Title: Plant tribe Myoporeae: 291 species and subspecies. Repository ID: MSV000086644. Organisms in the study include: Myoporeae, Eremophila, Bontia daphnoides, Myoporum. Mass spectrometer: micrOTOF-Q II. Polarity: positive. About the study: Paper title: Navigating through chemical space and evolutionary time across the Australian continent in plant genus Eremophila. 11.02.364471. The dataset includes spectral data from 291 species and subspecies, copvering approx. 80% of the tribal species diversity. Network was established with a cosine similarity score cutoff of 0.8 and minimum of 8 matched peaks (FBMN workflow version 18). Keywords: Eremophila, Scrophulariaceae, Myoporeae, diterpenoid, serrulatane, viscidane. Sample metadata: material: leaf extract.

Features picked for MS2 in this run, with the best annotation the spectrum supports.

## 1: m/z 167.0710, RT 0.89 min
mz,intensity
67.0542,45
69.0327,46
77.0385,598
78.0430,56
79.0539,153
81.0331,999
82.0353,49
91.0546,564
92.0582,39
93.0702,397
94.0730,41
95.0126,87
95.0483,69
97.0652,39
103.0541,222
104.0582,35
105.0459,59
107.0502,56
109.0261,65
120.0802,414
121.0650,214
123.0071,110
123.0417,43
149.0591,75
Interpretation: Formula only (level 4): ion C9H11O3+; adduct uncertain.
Fragment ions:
67.0542 C5H7+
69.0327 C4H5O+ (loss of C5H6O2)
77.0385 C6H5+ (loss of C3H6O3)
79.0539 C6H7+ (loss of C3H4O3)
81.0331 C5H5O+ (loss of C4H6O2)
91.0546 C7H7+ (loss of C2H4O3)
93.0702 C7H9+ (loss of C2H2O3)
95.0126 C5H3O2+ (loss of C4H8O)
95.0483 C6H7O+ (loss of C3H4O2)
103.0541 C8H7+ (loss of CH2O2 + H2O)
107.0502 C7H7O+ (loss of C2H4O2)
121.0650 C8H9O+ (loss of CH2O2)
149.0591 C9H9O2+ (loss of H2O)

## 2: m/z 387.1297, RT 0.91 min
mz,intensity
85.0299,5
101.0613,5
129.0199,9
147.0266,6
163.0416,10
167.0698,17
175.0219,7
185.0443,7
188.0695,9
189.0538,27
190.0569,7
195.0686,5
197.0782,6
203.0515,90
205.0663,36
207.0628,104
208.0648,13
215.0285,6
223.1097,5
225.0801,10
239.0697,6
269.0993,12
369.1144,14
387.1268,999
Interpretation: Level 3: C15H24O10 | [M+Na]+ | Harpagide or isomer | CC1(O)CC(O)C2(O)C=COC(OC3OC(CO)C(O)C(O)C3O)C12. (Lipids and lipid-like molecules / Prenol lipids).
Fragment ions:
185.0443 C8H9O5+
189.0538 C11H9O3+
203.0515 C6H12NaO6+
207.0628 C9H12NaO4+
369.1144 C15H22NaO9+ (loss of H2O)
387.1268 C15H24NaO10+ (precursor)

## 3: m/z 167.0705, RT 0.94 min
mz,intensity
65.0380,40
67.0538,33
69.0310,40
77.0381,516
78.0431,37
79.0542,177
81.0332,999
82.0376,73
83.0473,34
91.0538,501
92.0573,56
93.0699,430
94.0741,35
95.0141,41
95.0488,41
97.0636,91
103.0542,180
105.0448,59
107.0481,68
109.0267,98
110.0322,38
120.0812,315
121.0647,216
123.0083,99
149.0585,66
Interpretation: Formula only (level 4): ion C9H11O3+; adduct uncertain.
Fragment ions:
77.0381 C6H5+ (loss of C3H6O3)
79.0542 C6H7+ (loss of C3H4O3)
81.0332 C5H5O+ (loss of C4H6O2)
91.0538 C7H7+ (loss of C2H4O3)
93.0699 C7H9+ (loss of C2H2O3)
95.0141 C5H3O2+ (loss of C4H8O)
95.0488 C6H7O+ (loss of C3H4O2)
97.0636 C6H9O+ (loss of C3H2O2)
103.0542 C8H7+ (loss of CH2O2 + H2O)
107.0481 C7H7O+ (loss of C2H4O2)
109.0267 C6H5O2+ (loss of C3H6O)
121.0647 C8H9O+ (loss of CH2O2)
149.0585 C9H9O2+ (loss of H2O)
